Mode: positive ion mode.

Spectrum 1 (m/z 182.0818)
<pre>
add_peak(87.043, 5.2)
add_peak(96.045, 7.1)
add_peak(119.050, 9.2) <C8H7O+>
add_peak(123.045, 7.3) <C7H7O2+>
add_peak(136.076, 46.9) <C8H10NO+>
add_peak(138.062, 3.3)
add_peak(147.044, 5.1) <C9H7O2+>
add_peak(156.066, 1.9)
add_peak(164.073, 3.0)
add_peak(165.055, 39.1) <C9H9O3+>
add_peak(166.053, 4.4)
add_peak(182.082, 100.0) <C9H12NO3+ precursor>
</pre>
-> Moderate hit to Tyrosine, NC(Cc1ccc(O)cc1)C(=O)O; C9H11NO3 as [M+H]+. The formula is firmer than the structure. Class: Carboxylic acids and derivatives. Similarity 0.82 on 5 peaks. Retention time: 0.3 min.

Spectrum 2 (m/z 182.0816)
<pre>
add_peak(87.044, 3.8)
add_peak(96.044, 8.1)
add_peak(119.050, 10.9)
add_peak(123.045, 20.7) <C7H7O2+>
add_peak(124.047, 3.0)
add_peak(136.076, 69.0) <C8H10NO+>
add_peak(137.079, 3.1)
add_peak(138.068, 4.1)
add_peak(147.044, 5.5) <C9H7O2+>
add_peak(165.055, 51.6) <C9H9O3+>
add_peak(166.058, 9.1)
add_peak(182.081, 100.0) <C9H12NO3+ precursor>
</pre>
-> Tentative: Tyrosine (C9H11NO3, [M+H]+), NC(Cc1ccc(O)cc1)C(=O)O, or a close isomer. Class: Organic acids and derivatives / Carboxylic acids and derivatives. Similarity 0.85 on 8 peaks. Retention time: 0.3 min.

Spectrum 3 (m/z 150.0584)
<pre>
add_peak(82.013, 3.4)
add_peak(102.054, 18.1)
add_peak(103.056, 4.4)
add_peak(104.054, 53.5) <C4H10NS+>
add_peak(110.009, 9.8)
add_peak(128.019, 42.1)
add_peak(131.048, 3.5)
add_peak(133.032, 74.3) <C5H9O2S+>
add_peak(135.029, 5.9)
add_peak(146.030, 25.0)
add_peak(150.058, 100.0) <C5H12NO2S+ precursor>
</pre>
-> Best structure, with high confidence: Methionine, CSCCC(N)C(=O)O (C5H11NO2S, [M+H]+). Likely class: Carboxylic acids and derivatives. Retention time: 0.3 min.
Ranked candidates for C5H11NO2S [M+H]+: 0.91 Methionine, CSCCC(N)C(=O)O; 0.09 something else

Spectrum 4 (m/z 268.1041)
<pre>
add_peak(119.034, 7.0)
add_peak(128.071, 4.3) <C6H10NO2+>
add_peak(132.106, 10.8)
add_peak(135.031, 6.4) <C5H3N4O+>
add_peak(136.062, 63.6) <C5H6N5+>
add_peak(137.046, 61.2) <C5H5N4O+>
add_peak(138.061, 5.0)
add_peak(152.057, 100.0) <C5H6N5O+>
add_peak(153.041, 6.2) <C5H5N4O2+>
add_peak(153.059, 10.4)
add_peak(251.073, 4.2)
add_peak(268.103, 41.0) <C10H14N5O4+ precursor>
</pre>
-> Ion C10H14N5O4+, likely [M+H]+ of C10H13N5O4; structure open. Likely class: Purine nucleosides. Retention time: 0.4 min.
Ranked candidates for C10H13N5O4 [M+H]+: 0.14 2'-Deoxyguanosine, N=c1nc(O)c2ncn(C3CC(O)C(CO)O3)c2[nH]1; 0.86 something else

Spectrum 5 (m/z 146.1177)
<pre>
add_peak(84.043, 4.4) <C4H6NO+>
add_peak(86.064, 4.3)
add_peak(86.095, 7.7)
add_peak(86.994, 4.6)
add_peak(100.111, 35.8) <C6H14N+>
add_peak(102.052, 2.5)
add_peak(112.039, 2.7)
add_peak(119.016, 2.8)
add_peak(120.029, 4.3)
add_peak(127.040, 4.6)
add_peak(128.035, 2.8)
add_peak(128.070, 4.9)
add_peak(128.105, 8.9)
add_peak(129.065, 2.7)
add_peak(130.051, 2.8)
add_peak(130.087, 3.2) <C6H12NO2+>
add_peak(134.994, 2.9)
add_peak(146.117, 100.0) <C7H16NO2+ precursor>
</pre>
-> Composition C7H16NO2+; not identified further. Retention time: 0.4 min.

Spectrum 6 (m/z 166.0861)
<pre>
add_peak(84.958, 5.2)
add_peak(103.056, 4.6)
add_peak(120.081, 100.0) <C8H10N+>
add_peak(121.083, 12.1)
add_peak(123.043, 6.5)
add_peak(125.985, 6.3)
add_peak(131.048, 4.3) <C9H7O+>
add_peak(162.009, 4.2)
add_peak(166.086, 60.6) <C9H12NO2+ precursor>
</pre>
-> Composition C9H12NO2+; not identified further. Retention time: 0.4 min.
Ranked candidates: 0.25 Cinnamic acid, O=C(O)C=Cc1ccccc1 as [M+NH4]+; 0.11 Phenylalanine, NC(Cc1ccccc1)C(=O)O as [M+H]+; 0.64 something else

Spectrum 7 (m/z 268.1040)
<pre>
add_peak(136.063, 21.5) <C7H8N2O+•>
add_peak(137.045, 70.3) <C5H5N4O+>
add_peak(152.057, 100.0) <C5H6N5O+>
add_peak(153.060, 6.1)
</pre>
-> Ion C10H14N5O4+, likely [M+H]+ of C10H13N5O4; structure open. Likely class: Purine nucleosides. Retention time: 1.1 min.
Ranked candidates for C10H13N5O4 [M+H]+: 0.14 2'-Deoxyguanosine, N=c1nc(O)c2ncn(C3CC(O)C(CO)O3)c2[nH]1; 0.86 something else

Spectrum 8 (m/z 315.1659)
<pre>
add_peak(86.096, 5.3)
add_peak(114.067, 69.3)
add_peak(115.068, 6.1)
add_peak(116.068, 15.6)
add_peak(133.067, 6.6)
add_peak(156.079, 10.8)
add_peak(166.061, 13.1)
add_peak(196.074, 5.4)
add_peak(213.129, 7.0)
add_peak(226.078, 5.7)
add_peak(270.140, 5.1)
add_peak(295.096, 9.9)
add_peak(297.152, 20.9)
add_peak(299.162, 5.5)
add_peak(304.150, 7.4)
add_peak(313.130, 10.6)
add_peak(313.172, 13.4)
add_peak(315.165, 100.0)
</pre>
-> Not annotated. Retention time: 1.6 min.

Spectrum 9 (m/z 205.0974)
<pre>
add_peak(118.064, 7.2)
add_peak(144.081, 10.9) <C10H10N+>
add_peak(146.061, 23.9) <C9H8NO+>
add_peak(159.093, 5.1)
add_peak(170.060, 6.0) <C11H8NO+>
add_peak(188.071, 100.0) <C11H10NO2+>
add_peak(189.076, 4.8)
add_peak(205.097, 21.2) <C11H13N2O2+ precursor>
</pre>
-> Putatively Tryptophan (C11H12N2O2, [M+H]+): NC(Cc1c[nH]c2ccccc12)C(=O)O The spectrum does not separate it from O=C(O)CNCc1c[nH]c2ccccc12. Class: Organoheterocyclic compounds > Indoles and derivatives. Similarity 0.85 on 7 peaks. Retention time: 1.7 min.

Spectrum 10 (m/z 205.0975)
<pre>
add_peak(118.065, 6.9) <C8H8N+>
add_peak(144.080, 4.8)
add_peak(146.060, 23.8) <C9H8NO+>
add_peak(159.091, 7.2) <C10H11N2+>
add_peak(188.071, 100.0) <C11H10NO2+>
add_peak(189.073, 10.3)
add_peak(205.097, 24.3) <C11H13N2O2+ precursor>
</pre>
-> [M+H]+, C11H12N2O2, NC(Cc1c[nH]c2ccccc12)C(=O)O, Tryptophan [level 2] Alternative with the same formula: O=C(O)CNCc1c[nH]c2ccccc12. (Indoles and derivatives). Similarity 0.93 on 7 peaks. Retention time: 1.7 min.

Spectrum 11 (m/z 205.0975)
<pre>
add_peak(118.065, 7.6) <C8H8N+>
add_peak(144.082, 9.0)
add_peak(146.060, 26.1) <C9H8NO+>
add_peak(159.092, 5.6) <C10H11N2+>
add_peak(188.071, 100.0) <C11H10NO2+>
add_peak(189.075, 9.2)
add_peak(205.097, 23.7) <C11H13N2O2+ precursor>
</pre>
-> Level 2: Tryptophan | C11H12N2O2 | [M+H]+ | NC(Cc1c[nH]c2ccccc12)C(=O)O The isomer O=C(O)CNCc1c[nH]c2ccccc12 fits about as well. Compound class: Organoheterocyclic compounds > Indoles and derivatives. Retention time: 1.7 min.

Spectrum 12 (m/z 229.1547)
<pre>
add_peak(86.096, 40.0) <C5H12N+>
add_peak(114.051, 2.8)
add_peak(116.071, 60.2) <C5H10NO2+>
add_peak(117.075, 3.2)
add_peak(129.101, 4.7)
add_peak(133.034, 3.0)
add_peak(138.104, 3.8)
add_peak(182.054, 5.4)
add_peak(182.095, 9.3)
add_peak(182.128, 3.3)
add_peak(183.080, 4.4)
add_peak(184.096, 6.9)
add_peak(185.050, 3.6)
add_peak(205.136, 5.7)
add_peak(208.037, 2.9)
add_peak(212.093, 24.2)
add_peak(212.131, 3.0)
add_peak(229.154, 100.0) <C11H21N2O3+ precursor>
</pre>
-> Ion C11H21N2O3+, likely [M+H]+ of C11H20N2O3; structure open. Likely class: Carboxylic acids and derivatives. Retention time: 1.7 min.
Ranked candidates for C11H20N2O3 [M+H]+: 0.12 H-Ile-Pro-OH, CCC(C)C(N)C(=O)N1CCCC1C(=O)O; 0.09 Leucylproline, CC(C)CC(N)C(=O)N1CCCC1C(=O)O; 0.79 something else

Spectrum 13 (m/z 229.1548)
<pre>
add_peak(84.080, 4.1)
add_peak(86.096, 29.4) <C5H12N+>
add_peak(116.071, 55.7) <C5H10NO2+>
add_peak(154.062, 3.6)
add_peak(182.093, 5.3)
add_peak(183.114, 2.9)
add_peak(184.090, 3.3)
add_peak(212.092, 7.8)
add_peak(229.154, 100.0) <C11H21N2O3+ precursor>
</pre>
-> Ion C11H21N2O3+, likely [M+H]+ of C11H20N2O3; structure open. Likely class: Carboxylic acids and derivatives. Retention time: 1.7 min.
Ranked candidates for C11H20N2O3 [M+H]+: 0.14 H-Ile-Pro-OH, CCC(C)C(N)C(=O)N1CCCC1C(=O)O; 0.09 Leucylproline, CC(C)CC(N)C(=O)N1CCCC1C(=O)O; 0.77 something else

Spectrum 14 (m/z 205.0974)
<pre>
add_peak(118.064, 6.4)
add_peak(144.081, 6.2) <C10H10N+>
add_peak(146.060, 23.8) <C9H8NO+>
add_peak(159.092, 5.5) <C10H11N2+>
add_peak(188.071, 100.0) <C11H10NO2+>
add_peak(189.074, 10.4)
add_peak(205.098, 27.2) <C11H13N2O2+ precursor>
</pre>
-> C11H12N2O2, seen as [M+H]+. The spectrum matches Tryptophan, NC(Cc1c[nH]c2ccccc12)C(=O)O (MSI level 2). The spectrum does not separate it from O=C(O)CNCc1c[nH]c2ccccc12. Compound class: Indoles and derivatives. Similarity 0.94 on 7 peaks. Retention time: 1.8 min.

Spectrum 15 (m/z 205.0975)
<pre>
add_peak(118.065, 10.7) <C8H8N+>
add_peak(132.081, 7.5) <C9H10N+>
add_peak(143.073, 4.4)
add_peak(144.081, 7.3) <C10H10N+>
add_peak(146.060, 37.5) <C9H8NO+>
add_peak(159.093, 9.4) <C10H11N2+>
add_peak(170.061, 4.8)
add_peak(188.070, 100.0) <C11H10NO2+>
add_peak(189.073, 7.1)
add_peak(205.097, 15.9) <C11H13N2O2+ precursor>
</pre>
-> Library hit: Tryptophan; C11H12N2O2; [M+H]+; NC(Cc1c[nH]c2ccccc12)C(=O)O. The isomer O=C(O)CNCc1c[nH]c2ccccc12 fits about as well. (Indoles and derivatives). Retention time: 1.8 min.

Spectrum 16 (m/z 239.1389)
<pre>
add_peak(107.048, 5.6)
add_peak(121.066, 6.2)
add_peak(126.053, 13.4)
add_peak(133.074, 5.3)
add_peak(137.068, 7.8)
add_peak(148.113, 6.1)
add_peak(153.092, 5.2)
add_peak(175.125, 14.6)
add_peak(181.088, 8.1)
add_peak(194.114, 14.9)
add_peak(201.102, 5.6)
add_peak(205.054, 5.6)
add_peak(207.077, 5.5)
add_peak(211.145, 29.1)
add_peak(221.129, 86.0) <C12H17N2O2+>
add_peak(222.127, 5.6)
add_peak(235.104, 7.2)
add_peak(239.140, 100.0) <C12H19N2O3+ precursor>
</pre>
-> Composition C12H19N2O3+; not identified further. Retention time: 2.3 min.

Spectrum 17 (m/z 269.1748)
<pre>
add_peak(133.102, 7.5) <C10H13+>
add_peak(135.081, 4.8) <C9H11O+>
add_peak(145.101, 4.4) <C11H13+>
add_peak(147.118, 6.0) <C11H15+>
add_peak(151.111, 3.3) <C10H15O+>
add_peak(173.133, 5.4) <C13H17+>
add_peak(175.112, 5.0) <C12H15O+>
add_peak(179.107, 7.6) <C11H15O2+>
add_peak(187.149, 4.5) <C14H19+>
add_peak(189.129, 3.5)
add_peak(191.070, 9.4)
add_peak(191.144, 5.7) <C13H19O+>
add_peak(193.122, 9.0) <C12H17O2+>
add_peak(205.159, 3.9) <C14H21O+>
add_peak(215.142, 5.4) <C15H19O+>
add_peak(233.154, 17.5) <C15H21O2+>
add_peak(251.164, 15.0) <C15H23O3+>
add_peak(269.175, 100.0) <C15H25O4+ precursor>
</pre>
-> Ion C15H25O4+, likely [M+H]+ of C15H24O4; structure open. Retention time: 2.3 min.

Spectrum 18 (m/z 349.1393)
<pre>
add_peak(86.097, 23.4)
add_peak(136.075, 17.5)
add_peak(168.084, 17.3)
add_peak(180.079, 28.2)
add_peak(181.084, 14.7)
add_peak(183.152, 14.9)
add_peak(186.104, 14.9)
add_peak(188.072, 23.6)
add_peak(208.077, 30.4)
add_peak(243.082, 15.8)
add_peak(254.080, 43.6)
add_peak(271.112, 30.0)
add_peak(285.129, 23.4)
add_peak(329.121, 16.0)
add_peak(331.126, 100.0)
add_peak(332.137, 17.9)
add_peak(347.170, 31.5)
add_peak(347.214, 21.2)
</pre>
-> Not annotated. Retention time: 2.3 min.

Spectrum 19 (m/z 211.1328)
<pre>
add_peak(81.071, 9.9)
add_peak(91.054, 7.2) <C7H7+>
add_peak(119.087, 5.6)
add_peak(121.104, 3.8)
add_peak(133.101, 61.4) <C10H13+>
add_peak(138.060, 3.8)
add_peak(142.093, 4.3)
add_peak(147.083, 3.8)
add_peak(147.116, 23.4) <C11H15+>
add_peak(148.115, 5.3)
add_peak(149.097, 6.6)
add_peak(151.113, 21.3)
add_peak(152.114, 5.9)
add_peak(155.070, 18.6) <C8H11O3+>
add_peak(175.106, 6.3)
add_peak(182.098, 5.0)
add_peak(193.123, 34.6) <C12H17O2+>
add_peak(211.134, 100.0) <C12H19O3+ precursor>
</pre>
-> Composition C12H19O3+; not identified further. Retention time: 2.4 min.
Ranked candidates for C12H18O3 [M+H]+: 0.22 Jasmonic acid, CCC=CCC1C(=O)CCC1CC(=O)O; 0.04 Botryosphaerinone, CCC=CCC1CC(=O)CC1CC(=O)O; 0.74 something else

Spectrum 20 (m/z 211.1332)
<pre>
add_peak(91.055, 5.8) <C7H7+>
add_peak(121.101, 6.6) <C9H13+>
add_peak(125.060, 6.3) <C7H9O2+>
add_peak(133.102, 60.4) <C10H13+>
add_peak(137.064, 6.1)
add_peak(137.098, 9.7)
add_peak(147.117, 6.1) <C11H15+>
add_peak(151.113, 30.6)
add_peak(155.070, 20.0) <C8H11O3+>
add_peak(165.128, 6.2) <C11H17O+>
add_peak(168.076, 5.2)
add_peak(169.099, 4.6)
add_peak(175.113, 28.7)
add_peak(178.219, 5.3)
add_peak(192.105, 14.4)
add_peak(193.122, 64.2) <C12H17O2+>
add_peak(194.123, 7.2)
add_peak(211.133, 100.0) <C12H19O3+ precursor>
</pre>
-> Ion C12H19O3+, likely [M+H]+ of C12H18O3; structure open. Retention time: 2.4 min.
Ranked candidates for C12H18O3 [M+H]+: 0.25 Jasmonic acid, CCC=CCC1C(=O)CCC1CC(=O)O; 0.06 Botryosphaerinone, CCC=CCC1CC(=O)CC1CC(=O)O; 0.03 2-[2-(3-methylbut-2-enyl)-3-oxocyclopentyl]acetic acid, CC(C)=CCC1C(=O)CCC1CC(=O)O; 0.66 something else

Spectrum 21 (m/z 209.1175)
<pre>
add_peak(93.071, 3.8)
add_peak(105.070, 4.0) <C8H9+>
add_peak(107.087, 5.5)
add_peak(119.085, 2.9) <C9H11+>
add_peak(121.064, 8.5) <C8H9O+>
add_peak(121.102, 3.5) <C9H13+>
add_peak(131.086, 31.0) <C10H11+>
add_peak(132.087, 3.5)
add_peak(135.117, 3.5) <C10H15+>
add_peak(145.102, 10.1) <C11H13+>
add_peak(146.102, 2.8)
add_peak(149.096, 33.3) <C10H13O+>
add_peak(153.053, 5.2)
add_peak(163.112, 15.1) <C11H15O+>
add_peak(165.091, 10.7) <C10H13O2+>
add_peak(167.106, 4.0) <C10H15O2+>
add_peak(191.106, 15.9) <C12H15O2+>
add_peak(209.118, 100.0) <C12H17O3+ precursor>
</pre>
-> Composition C12H17O3+; not identified further. Retention time: 2.5 min.

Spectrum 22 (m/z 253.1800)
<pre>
add_peak(95.086, 7.0) <C7H11+>
add_peak(109.102, 5.9)
add_peak(119.085, 5.1) <C9H11+>
add_peak(123.116, 5.6) <C9H15+>
add_peak(133.101, 7.0) <C10H13+>
add_peak(135.117, 5.0) <C10H15+>
add_peak(161.133, 5.6) <C12H17+>
add_peak(175.147, 12.0)
add_peak(189.163, 4.9) <C14H21+>
add_peak(191.142, 16.4)
add_peak(217.157, 11.7)
add_peak(223.169, 31.8) <C14H23O2+>
add_peak(224.176, 5.4)
add_peak(235.169, 100.0) <C15H23O2+>
add_peak(236.041, 5.3)
add_peak(236.174, 9.8)
add_peak(253.179, 41.6) <C15H25O3+ precursor>
</pre>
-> Composition C15H25O3+; not identified further. Retention time: 2.5 min.

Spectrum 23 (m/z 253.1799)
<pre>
add_peak(81.071, 8.4)
add_peak(93.069, 11.0) <C7H9+>
add_peak(95.086, 17.7) <C7H11+>
add_peak(107.085, 16.6) <C8H11+>
add_peak(119.087, 10.8)
add_peak(135.119, 18.7)
add_peak(136.076, 10.4)
add_peak(137.099, 10.3)
add_peak(151.108, 8.3)
add_peak(163.149, 14.3) <C12H19+>
add_peak(175.150, 18.2)
add_peak(189.159, 8.2)
add_peak(191.145, 13.1)
add_peak(217.159, 17.2) <C15H21O+>
add_peak(223.169, 57.7) <C14H23O2+>
add_peak(235.169, 100.0) <C15H23O2+>
add_peak(236.173, 11.0)
add_peak(253.179, 67.0) <C15H25O3+ precursor>
</pre>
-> Composition C15H25O3+; not identified further. Retention time: 2.5 min.

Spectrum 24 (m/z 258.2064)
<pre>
add_peak(222.186, 3.5) <C14H24NO+>
add_peak(240.196, 22.5) <C14H26NO2+>
add_peak(241.198, 2.9)
add_peak(258.206, 100.0) <C14H28NO3+ precursor>
</pre>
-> Ion C14H28NO3+, likely [M+H]+ of C14H27NO3; structure open. Retention time: 2.5 min.
Ranked candidates for C14H27NO3 [M+H]+: 0.21 CC1NC(CCCCCCCC(=O)O)CCC1O; 0.79 something else

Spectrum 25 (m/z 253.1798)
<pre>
add_peak(81.067, 6.7)
add_peak(93.071, 6.8) <C7H9+>
add_peak(119.082, 33.0)
add_peak(130.087, 6.8)
add_peak(151.109, 7.3)
add_peak(157.099, 8.1)
add_peak(161.085, 8.6)
add_peak(175.151, 9.9)
add_peak(177.133, 6.8)
add_peak(182.083, 11.9)
add_peak(191.145, 9.0)
add_peak(222.128, 7.0)
add_peak(223.170, 35.8) <C14H23O2+>
add_peak(228.125, 8.9)
add_peak(234.153, 8.4)
add_peak(235.169, 100.0) <C15H23O2+>
add_peak(236.173, 15.1)
add_peak(253.179, 83.6) <C15H25O3+ precursor>
</pre>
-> Composition C15H25O3+; not identified further. Retention time: 2.5 min.

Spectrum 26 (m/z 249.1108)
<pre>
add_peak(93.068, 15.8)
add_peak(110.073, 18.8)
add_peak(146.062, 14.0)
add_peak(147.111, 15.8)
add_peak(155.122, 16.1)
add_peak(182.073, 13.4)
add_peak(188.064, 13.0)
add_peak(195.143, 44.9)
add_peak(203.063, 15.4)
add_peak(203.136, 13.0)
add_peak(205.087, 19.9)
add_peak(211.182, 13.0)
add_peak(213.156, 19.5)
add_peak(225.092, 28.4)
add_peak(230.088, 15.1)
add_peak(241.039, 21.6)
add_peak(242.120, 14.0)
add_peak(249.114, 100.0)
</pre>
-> No annotation. Retention time: 2.6 min.

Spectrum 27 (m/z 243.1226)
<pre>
add_peak(84.081, 7.8)
add_peak(86.098, 6.4)
add_peak(119.086, 24.7) <C9H11+>
add_peak(125.060, 6.4) <C7H9O2+>
add_peak(133.102, 6.9) <C10H13+>
add_peak(137.097, 16.6) <C9H13O+>
add_peak(147.081, 11.2) <C10H11O+>
add_peak(161.097, 10.2) <C11H13O+>
add_peak(165.089, 32.6)
add_peak(166.088, 8.1)
add_peak(179.107, 66.3) <C11H15O2+>
add_peak(189.090, 7.8)
add_peak(197.116, 6.7)
add_peak(207.102, 26.8) <C12H15O3+>
add_peak(209.118, 7.8)
add_peak(225.112, 100.0) <C12H17O4+>
add_peak(226.117, 7.8)
add_peak(227.128, 10.2)
</pre>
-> Ion C12H19O5+, likely [M+H]+ of C12H18O5; structure open. Retention time: 2.6 min.
Ranked candidates for C12H18O5 [M+H]+: 0.10 O=C(O)CCC12CCCCC1(O)OC(=O)CC2; 0.09 O=C(O)CCC1(CCC(=O)O)CCCCC1=O; 0.07 O=C(O)CCCCC1C(=O)CCC1CC(=O)O (in silico); 0.05 CC1CCC(CC(=O)O)C(CCC(=O)O)C1=O; 0.04 3-[3-(2-carboxyethyl)-2-oxocyclohexyl]propanoic acid, O=C(O)CCC1CCCC(CCC(=O)O)C1=O; 0.65 something else

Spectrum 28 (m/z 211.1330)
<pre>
add_peak(79.054, 7.4) <C6H7+>
add_peak(91.056, 10.6)
add_peak(131.085, 7.7) <C10H11+>
add_peak(133.101, 33.4) <C10H13+>
add_peak(147.118, 11.9)
add_peak(150.097, 4.4)
add_peak(151.113, 15.3)
add_peak(164.074, 5.5)
add_peak(170.051, 4.5)
add_peak(175.110, 11.0)
add_peak(176.115, 5.4)
add_peak(188.110, 7.0)
add_peak(189.113, 5.6)
add_peak(192.105, 6.9)
add_peak(193.123, 100.0) <C12H17O2+>
add_peak(194.126, 12.5)
add_peak(203.134, 5.2)
add_peak(211.132, 84.8) <C12H19O3+ precursor>
</pre>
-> Composition C12H19O3+; not identified further. Retention time: 2.6 min.
Ranked candidates for C12H18O3 [M+H]+: 0.10 Jasmonic acid, CCC=CCC1C(=O)CCC1CC(=O)O; 0.90 something else

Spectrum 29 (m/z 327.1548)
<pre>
add_peak(164.070, 19.8) <C9H10NO2+>
add_peak(178.121, 7.3)
add_peak(182.080, 30.9) <C9H12NO3+>
add_peak(198.075, 8.5)
add_peak(222.114, 24.1)
add_peak(224.127, 20.5) <C12H18NO3+>
add_peak(249.123, 8.7) <C13H17N2O3+>
add_peak(250.109, 48.0)
add_peak(264.124, 12.5)
add_peak(267.134, 100.0) <C13H19N2O4+>
add_peak(268.135, 14.0)
add_peak(274.108, 24.0) <C15H16NO4+>
add_peak(291.133, 18.3) <C15H19N2O4+>
add_peak(292.117, 60.7) <C15H18NO5+>
add_peak(293.122, 18.8)
add_peak(309.146, 10.0) <C15H21N2O5+>
add_peak(325.175, 13.5)
add_peak(327.155, 49.2) <C15H23N2O6+ precursor>
</pre>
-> Composition C15H23N2O6+; not identified further. Retention time: 2.7 min.

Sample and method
Source: Mus musculus
Instrument: maXis
Time: 4 months
Antibiotics: none
Health: no IgA
Material: feces
Strain: FVB
Extract: ethanol-water (9:1)
Treatment: normal chow diet
Method: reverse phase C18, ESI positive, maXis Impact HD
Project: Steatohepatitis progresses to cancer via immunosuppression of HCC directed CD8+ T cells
